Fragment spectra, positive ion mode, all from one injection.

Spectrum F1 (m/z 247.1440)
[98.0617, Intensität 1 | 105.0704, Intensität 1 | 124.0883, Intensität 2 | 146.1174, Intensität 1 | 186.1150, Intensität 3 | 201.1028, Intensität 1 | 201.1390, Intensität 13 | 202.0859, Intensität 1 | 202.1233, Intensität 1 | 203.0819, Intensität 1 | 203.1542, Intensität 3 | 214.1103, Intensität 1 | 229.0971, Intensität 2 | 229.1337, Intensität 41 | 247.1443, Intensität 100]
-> The ion is C14H19N2O2+. Estimated probability 1.00. tR 3.6 min.
Peak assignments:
  247.1443 = C14H19N2O2+ precursor
  229.1337 = C14H17N2O+
  203.1542 = C13H19N2+
  201.1390 = C13H17N2+

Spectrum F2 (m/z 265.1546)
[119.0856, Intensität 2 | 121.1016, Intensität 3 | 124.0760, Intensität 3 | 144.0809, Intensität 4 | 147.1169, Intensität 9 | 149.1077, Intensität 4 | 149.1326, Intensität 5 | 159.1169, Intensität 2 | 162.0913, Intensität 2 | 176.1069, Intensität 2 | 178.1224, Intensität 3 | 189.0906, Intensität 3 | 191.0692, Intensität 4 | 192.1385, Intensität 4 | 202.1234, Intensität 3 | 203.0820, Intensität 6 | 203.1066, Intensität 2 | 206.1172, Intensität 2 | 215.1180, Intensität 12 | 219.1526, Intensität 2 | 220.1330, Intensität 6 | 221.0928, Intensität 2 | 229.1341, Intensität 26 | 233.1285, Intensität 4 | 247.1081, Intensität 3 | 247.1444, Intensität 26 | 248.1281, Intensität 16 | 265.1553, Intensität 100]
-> The ion is C14H21N2O3+. Estimated probability 0.98. tR 3.5 min.
Peak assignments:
  265.1553 = C14H21N2O3+ precursor
  248.1281 = C14H18NO3+
  247.1444 = C14H19N2O2+
  233.1285 = C13H17N2O2+
  229.1341 = C14H17N2O+
  221.0928 = C11H13N2O3+
  220.1330 = C13H18NO2+
  215.1180 = C13H15N2O+
  206.1172 = C12H16NO2+
  203.1066 = C13H15O2+
  203.0820 = C11H11N2O2+
  202.1234 = C13H16NO+
  192.1385 = C12H18NO+
  189.0906 = C12H13O2+
  178.1224 = C11H16NO+
  176.1069 = C11H14NO+
  162.0913 = C10H12NO+
  159.1169 = C12H15+
  149.1326 = C11H17+
  149.1077 = C9H13N2+
  147.1169 = C11H15+
  144.0809 = C10H10N+
  124.0760 = C7H10NO+
  119.0856 = C9H11+

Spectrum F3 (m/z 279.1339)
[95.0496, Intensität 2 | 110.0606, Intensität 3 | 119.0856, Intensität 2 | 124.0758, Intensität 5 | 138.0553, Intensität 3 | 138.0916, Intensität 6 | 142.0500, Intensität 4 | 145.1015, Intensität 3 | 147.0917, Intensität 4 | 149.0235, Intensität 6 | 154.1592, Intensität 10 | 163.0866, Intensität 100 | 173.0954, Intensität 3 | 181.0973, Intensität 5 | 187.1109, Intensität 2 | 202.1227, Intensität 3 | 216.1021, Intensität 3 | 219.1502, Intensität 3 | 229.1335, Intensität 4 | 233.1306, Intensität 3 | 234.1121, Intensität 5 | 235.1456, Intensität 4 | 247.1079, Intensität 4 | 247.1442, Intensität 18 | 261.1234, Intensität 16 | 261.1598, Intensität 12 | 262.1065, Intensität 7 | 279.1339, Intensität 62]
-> Tentative composition C14H19N2O4+. Estimated probability 0.89. tR 3.5 min.
Peak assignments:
  279.1339 = C14H19N2O4+ precursor
  261.1234 = C14H17N2O3+
  247.1079 = C13H15N2O3+
  234.1121 = C13H16NO3+
  181.0973 = C9H13N2O2+
  163.0866 = C9H11N2O+
  149.0235 = C8H5O3+
  147.0917 = C9H11N2+
  138.0916 = C8H12NO+
  124.0758 = C7H10NO+

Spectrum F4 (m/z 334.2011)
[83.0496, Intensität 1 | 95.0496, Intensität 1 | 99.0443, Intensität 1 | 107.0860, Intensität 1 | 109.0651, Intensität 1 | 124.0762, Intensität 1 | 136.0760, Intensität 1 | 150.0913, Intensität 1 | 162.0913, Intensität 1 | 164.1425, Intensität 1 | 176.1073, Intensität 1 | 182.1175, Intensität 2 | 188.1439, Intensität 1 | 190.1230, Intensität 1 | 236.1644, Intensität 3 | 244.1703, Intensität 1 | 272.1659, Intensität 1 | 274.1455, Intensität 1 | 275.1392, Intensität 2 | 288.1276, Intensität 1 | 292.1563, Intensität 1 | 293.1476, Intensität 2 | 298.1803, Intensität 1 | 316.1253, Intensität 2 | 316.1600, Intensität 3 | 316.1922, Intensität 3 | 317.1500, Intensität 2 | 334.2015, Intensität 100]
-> The ion is C19H28NO4+. Estimated probability 0.98. tR 3.4 min.
Structure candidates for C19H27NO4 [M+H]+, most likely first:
  Drotebanol, COc1ccc2c(c1OC)C13CCN(C)C(C2)C1(O)CCC(O)C3 21%
  something else 79%
Peak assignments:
  334.2015 = C19H28NO4+ precursor
  316.1922 = C19H26NO3+
  298.1803 = C19H24NO2+
  272.1659 = C17H22NO2+
  244.1703 = C16H22NO+
  236.1644 = C14H22NO2+
  190.1230 = C12H16NO+
  188.1439 = C13H18N+
  182.1175 = C10H16NO2+
  176.1073 = C11H14NO+
  162.0913 = C10H12NO+
  150.0913 = C9H12NO+
  136.0760 = C8H10NO+
  124.0762 = C7H10NO+
  109.0651 = C7H9O+
  107.0860 = C8H11+
  99.0443 = C5H7O2+
  95.0496 = C6H7O+
  83.0496 = C5H7O+

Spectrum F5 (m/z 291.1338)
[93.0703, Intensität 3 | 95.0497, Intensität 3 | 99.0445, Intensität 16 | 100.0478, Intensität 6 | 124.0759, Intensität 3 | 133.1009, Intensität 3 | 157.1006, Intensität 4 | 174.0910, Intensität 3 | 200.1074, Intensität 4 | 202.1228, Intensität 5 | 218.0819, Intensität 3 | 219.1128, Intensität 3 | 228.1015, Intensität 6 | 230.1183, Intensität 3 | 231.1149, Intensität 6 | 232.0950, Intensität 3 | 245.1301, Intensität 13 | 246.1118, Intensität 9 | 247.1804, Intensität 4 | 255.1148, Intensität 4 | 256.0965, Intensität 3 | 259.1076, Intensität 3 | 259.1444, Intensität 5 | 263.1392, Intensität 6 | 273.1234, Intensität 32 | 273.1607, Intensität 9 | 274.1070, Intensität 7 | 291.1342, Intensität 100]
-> The ion is C15H19N2O4+. Estimated probability 0.98. tR 3.4 min.
Peak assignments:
  291.1342 = C15H19N2O4+ precursor
  273.1234 = C15H17N2O3+
  263.1392 = C14H19N2O3+
  259.1076 = C14H15N2O3+
  256.0965 = C15H14NO3+
  230.1183 = C14H16NO2+
  219.1128 = C12H15N2O2+
  218.0819 = C12H12NO3+
  202.1228 = C13H16NO+
  200.1074 = C13H14NO+
  174.0910 = C11H12NO+
  157.1006 = C12H13+
  124.0759 = C7H10NO+
  99.0445 = C5H7O2+
  95.0497 = C6H7O+
  93.0703 = C7H9+

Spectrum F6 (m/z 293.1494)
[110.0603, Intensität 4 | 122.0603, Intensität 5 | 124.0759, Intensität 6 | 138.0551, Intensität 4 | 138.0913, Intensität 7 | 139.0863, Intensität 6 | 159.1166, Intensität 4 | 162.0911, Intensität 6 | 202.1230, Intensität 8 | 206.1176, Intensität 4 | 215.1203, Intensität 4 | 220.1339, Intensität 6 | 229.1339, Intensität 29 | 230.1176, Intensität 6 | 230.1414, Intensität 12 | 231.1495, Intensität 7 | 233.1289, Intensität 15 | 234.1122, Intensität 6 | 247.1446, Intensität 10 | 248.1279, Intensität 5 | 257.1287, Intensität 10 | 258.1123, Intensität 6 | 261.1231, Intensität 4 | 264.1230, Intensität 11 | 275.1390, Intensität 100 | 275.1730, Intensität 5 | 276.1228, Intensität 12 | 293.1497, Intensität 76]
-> The ion is C15H21N2O4+. Estimated probability 1.00. tR 3.4 min.
Peak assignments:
  293.1497 = C15H21N2O4+ precursor
  276.1228 = C15H18NO4+
  275.1390 = C15H19N2O3+
  264.1230 = C14H18NO4+
  258.1123 = C15H16NO3+
  257.1287 = C15H17N2O2+
  248.1279 = C14H18NO3+
  247.1446 = C14H19N2O2+
  234.1122 = C13H16NO3+
  233.1289 = C13H17N2O2+
  231.1495 = C14H19N2O+
  230.1414 = C14H18N2O+•
  230.1176 = C14H16NO2+
  229.1339 = C14H17N2O+
  220.1339 = C13H18NO2+
  202.1230 = C13H16NO+
  162.0911 = C10H12NO+
  139.0863 = C7H11N2O+
  138.0913 = C8H12NO+
  138.0551 = C7H8NO2+
  124.0759 = C7H10NO+
  122.0603 = C7H8NO+
  110.0603 = C6H8NO+

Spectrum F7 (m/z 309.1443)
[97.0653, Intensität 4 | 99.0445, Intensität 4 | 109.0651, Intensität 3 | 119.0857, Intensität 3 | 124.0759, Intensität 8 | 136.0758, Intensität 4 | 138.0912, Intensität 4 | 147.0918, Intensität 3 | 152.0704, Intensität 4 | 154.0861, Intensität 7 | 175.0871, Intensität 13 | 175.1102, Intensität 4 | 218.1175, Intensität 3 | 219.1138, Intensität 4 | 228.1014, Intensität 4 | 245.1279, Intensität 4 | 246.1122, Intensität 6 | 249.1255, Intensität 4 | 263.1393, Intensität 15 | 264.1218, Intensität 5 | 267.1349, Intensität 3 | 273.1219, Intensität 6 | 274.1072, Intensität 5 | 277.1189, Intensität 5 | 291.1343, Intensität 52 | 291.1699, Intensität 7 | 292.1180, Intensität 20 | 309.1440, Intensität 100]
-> The ion is C15H21N2O5+. Estimated probability 0.99. tR 3.5 min.
Peak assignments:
  309.1440 = C15H21N2O5+ precursor
  292.1180 = C15H18NO5+
  291.1343 = C15H19N2O4+
  277.1189 = C14H17N2O4+
  274.1072 = C15H16NO4+
  267.1349 = C13H19N2O4+
  263.1393 = C14H19N2O3+
  246.1122 = C14H16NO3+
  219.1138 = C12H15N2O2+
  218.1175 = C13H16NO2+
  175.0871 = C10H11N2O+
  154.0861 = C8H12NO2+
  152.0704 = C8H10NO2+
  147.0918 = C9H11N2+
  138.0912 = C8H12NO+
  136.0758 = C8H10NO+
  124.0759 = C7H10NO+
  119.0857 = C9H11+
  109.0651 = C7H9O+
  99.0445 = C5H7O2+
  97.0653 = C6H9O+

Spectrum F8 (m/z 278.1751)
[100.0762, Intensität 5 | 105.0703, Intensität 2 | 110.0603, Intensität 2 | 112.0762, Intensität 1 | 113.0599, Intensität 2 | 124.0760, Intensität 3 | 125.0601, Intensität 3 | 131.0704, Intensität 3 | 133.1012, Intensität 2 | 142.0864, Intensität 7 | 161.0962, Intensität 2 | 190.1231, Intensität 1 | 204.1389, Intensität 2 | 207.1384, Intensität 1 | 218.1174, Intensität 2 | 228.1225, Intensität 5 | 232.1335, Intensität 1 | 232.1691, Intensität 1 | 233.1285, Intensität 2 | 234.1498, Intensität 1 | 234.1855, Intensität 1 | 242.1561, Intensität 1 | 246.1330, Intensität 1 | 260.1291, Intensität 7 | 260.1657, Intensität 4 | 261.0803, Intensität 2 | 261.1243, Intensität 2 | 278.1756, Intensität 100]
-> The ion is C16H24NO3+. Estimated probability 0.99. tR 3.5 min.
Peak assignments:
  278.1756 = C16H24NO3+ precursor
  260.1657 = C16H22NO2+
  234.1855 = C15H24NO+
  234.1498 = C14H20NO2+
  232.1335 = C14H18NO2+
  218.1174 = C13H16NO2+
  207.1384 = C13H19O2+
  204.1389 = C13H18NO+
  190.1231 = C12H16NO+
  161.0962 = C11H13O+
  142.0864 = C7H12NO2+
  131.0704 = C6H11O3+
  125.0601 = C7H9O2+
  124.0760 = C7H10NO+
  113.0599 = C6H9O2+
  112.0762 = C6H10NO+
  110.0603 = C6H8NO+
  105.0703 = C8H9+
  100.0762 = C5H10NO+

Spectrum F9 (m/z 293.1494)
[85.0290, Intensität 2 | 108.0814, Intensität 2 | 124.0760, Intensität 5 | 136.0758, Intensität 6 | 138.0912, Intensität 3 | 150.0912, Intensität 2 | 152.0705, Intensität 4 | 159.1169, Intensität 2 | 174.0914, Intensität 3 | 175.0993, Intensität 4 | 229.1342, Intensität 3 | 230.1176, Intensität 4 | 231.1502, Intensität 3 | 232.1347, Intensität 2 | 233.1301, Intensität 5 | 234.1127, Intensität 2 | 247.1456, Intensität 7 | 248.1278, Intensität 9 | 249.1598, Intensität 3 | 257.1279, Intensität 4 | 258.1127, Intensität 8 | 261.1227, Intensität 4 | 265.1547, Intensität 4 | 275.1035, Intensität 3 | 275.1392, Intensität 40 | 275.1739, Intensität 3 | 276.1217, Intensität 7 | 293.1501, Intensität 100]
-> The ion is C15H21N2O4+. Estimated probability 1.00. tR 3.5 min.
Structure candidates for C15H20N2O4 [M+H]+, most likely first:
  Bripiodionen, CC(C)C1OC(=C2C(=O)C(CC(N)=O)N=C2O)C=CC1C 8%
  Epiderstatin, CC1CC(C)C(O)=NC1=CC(=O)CC1CC(=O)N=C(O)C1 4%
  something else 88%
Peak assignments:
  293.1501 = C15H21N2O4+ precursor
  275.1392 = C15H19N2O3+
  265.1547 = C14H21N2O3+
  258.1127 = C15H16NO3+
  249.1598 = C14H21N2O2+
  248.1278 = C14H18NO3+
  247.1456 = C14H19N2O2+
  234.1127 = C13H16NO3+
  233.1301 = C13H17N2O2+
  232.1347 = C14H18NO2+
  231.1502 = C14H19N2O+
  230.1176 = C14H16NO2+
  229.1342 = C14H17N2O+
  174.0914 = C11H12NO+
  159.1169 = C12H15+
  152.0705 = C8H10NO2+
  150.0912 = C9H12NO+
  138.0912 = C8H12NO+
  136.0758 = C8H10NO+
  124.0760 = C7H10NO+
  108.0814 = C7H10N+
  85.0290 = C4H5O2+

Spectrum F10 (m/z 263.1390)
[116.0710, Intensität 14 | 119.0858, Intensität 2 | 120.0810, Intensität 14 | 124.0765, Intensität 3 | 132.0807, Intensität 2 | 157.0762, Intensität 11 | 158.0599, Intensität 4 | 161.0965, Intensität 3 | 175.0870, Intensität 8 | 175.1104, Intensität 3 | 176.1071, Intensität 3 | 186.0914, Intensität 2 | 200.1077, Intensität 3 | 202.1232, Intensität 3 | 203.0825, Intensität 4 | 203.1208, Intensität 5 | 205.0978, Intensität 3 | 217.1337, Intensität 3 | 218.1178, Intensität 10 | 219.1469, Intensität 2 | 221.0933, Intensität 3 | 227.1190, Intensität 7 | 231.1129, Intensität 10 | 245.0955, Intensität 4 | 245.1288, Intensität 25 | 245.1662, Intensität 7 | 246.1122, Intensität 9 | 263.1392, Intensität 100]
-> The ion is C14H19N2O3+. Estimated probability 0.99. tR 3.5 min.
Peak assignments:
  263.1392 = C14H19N2O3+ precursor
  246.1122 = C14H16NO3+
  245.1288 = C14H17N2O2+
  231.1129 = C13H15N2O2+
  227.1190 = C14H15N2O+
  221.0933 = C11H13N2O3+
  218.1178 = C13H16NO2+
  217.1337 = C13H17N2O+
  205.0978 = C11H13N2O2+
  203.0825 = C11H11N2O2+
  202.1232 = C13H16NO+
  200.1077 = C13H14NO+
  186.0914 = C12H12NO+
  176.1071 = C11H14NO+
  175.0870 = C10H11N2O+
  161.0965 = C11H13O+
  158.0599 = C10H8NO+
  157.0762 = C10H9N2+
  132.0807 = C9H10N+
  124.0765 = C7H10NO+
  120.0810 = C8H10N+
  119.0858 = C9H11+
  116.0710 = C5H10NO2+

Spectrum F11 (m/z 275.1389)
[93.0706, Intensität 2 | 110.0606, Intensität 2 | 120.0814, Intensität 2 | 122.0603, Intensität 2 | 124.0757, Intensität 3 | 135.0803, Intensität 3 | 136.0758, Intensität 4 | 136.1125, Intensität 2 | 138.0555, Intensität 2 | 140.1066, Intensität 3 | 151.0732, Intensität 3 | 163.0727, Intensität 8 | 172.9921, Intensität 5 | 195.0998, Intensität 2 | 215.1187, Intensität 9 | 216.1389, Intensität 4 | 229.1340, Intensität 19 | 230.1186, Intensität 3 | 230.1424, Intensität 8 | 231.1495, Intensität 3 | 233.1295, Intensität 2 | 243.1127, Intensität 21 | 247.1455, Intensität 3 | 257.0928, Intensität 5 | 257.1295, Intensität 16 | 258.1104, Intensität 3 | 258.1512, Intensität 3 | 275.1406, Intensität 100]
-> The ion is C15H19N2O3+. Estimated probability 0.99. tR 3.4 min.
Peak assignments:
  275.1406 = C15H19N2O3+ precursor
  257.1295 = C15H17N2O2+
  247.1455 = C14H19N2O2+
  243.1127 = C14H15N2O2+
  233.1295 = C13H17N2O2+
  231.1495 = C14H19N2O+
  230.1424 = C14H18N2O+•
  230.1186 = C14H16NO2+
  229.1340 = C14H17N2O+
  216.1389 = C14H18NO+
  215.1187 = C13H15N2O+
  140.1066 = C8H14NO+
  138.0555 = C7H8NO2+
  136.1125 = C9H14N+
  136.0758 = C8H10NO+
  135.0803 = C9H11O+
  124.0757 = C7H10NO+
  122.0603 = C7H8NO+
  120.0814 = C8H10N+
  110.0606 = C6H8NO+
  93.0706 = C7H9+

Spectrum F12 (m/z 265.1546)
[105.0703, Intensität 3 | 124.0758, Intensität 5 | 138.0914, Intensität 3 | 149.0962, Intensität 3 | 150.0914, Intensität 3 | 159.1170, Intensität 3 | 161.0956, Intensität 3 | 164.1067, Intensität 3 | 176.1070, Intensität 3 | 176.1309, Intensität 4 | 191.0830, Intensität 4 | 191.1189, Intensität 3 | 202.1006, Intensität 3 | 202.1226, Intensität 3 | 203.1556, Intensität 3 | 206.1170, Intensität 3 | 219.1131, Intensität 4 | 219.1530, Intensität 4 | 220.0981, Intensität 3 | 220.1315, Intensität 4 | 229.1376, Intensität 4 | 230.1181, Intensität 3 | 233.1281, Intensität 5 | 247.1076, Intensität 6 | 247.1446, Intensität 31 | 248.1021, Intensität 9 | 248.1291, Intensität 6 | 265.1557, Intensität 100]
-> The ion is C14H21N2O3+. Estimated probability 0.92. tR 3.4 min.
Peak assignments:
  265.1557 = C14H21N2O3+ precursor
  248.1291 = C14H18NO3+
  247.1446 = C14H19N2O2+
  230.1181 = C14H16NO2+
  220.0981 = C12H14NO3+
  219.1131 = C12H15N2O2+
  203.1556 = C13H19N2+
  202.1226 = C13H16NO+
  191.1189 = C11H15N2O+
  176.1309 = C11H16N2+•
  176.1070 = C11H14NO+
  164.1067 = C10H14NO+
  161.0956 = C11H13O+
  159.1170 = C12H15+
  150.0914 = C9H12NO+
  149.0962 = C10H13O+
  138.0914 = C8H12NO+
  124.0758 = C7H10NO+
  105.0703 = C8H9+

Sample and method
Source given for the study: environmental samples
Acquired on: Q Exactive
Sample: treatment: xenobiotic mix spike; time: 20 h; dose: 100 ng; material: seawater extracted on PPL resin; setting: coastal seawater pier; storage ph: 7
Title: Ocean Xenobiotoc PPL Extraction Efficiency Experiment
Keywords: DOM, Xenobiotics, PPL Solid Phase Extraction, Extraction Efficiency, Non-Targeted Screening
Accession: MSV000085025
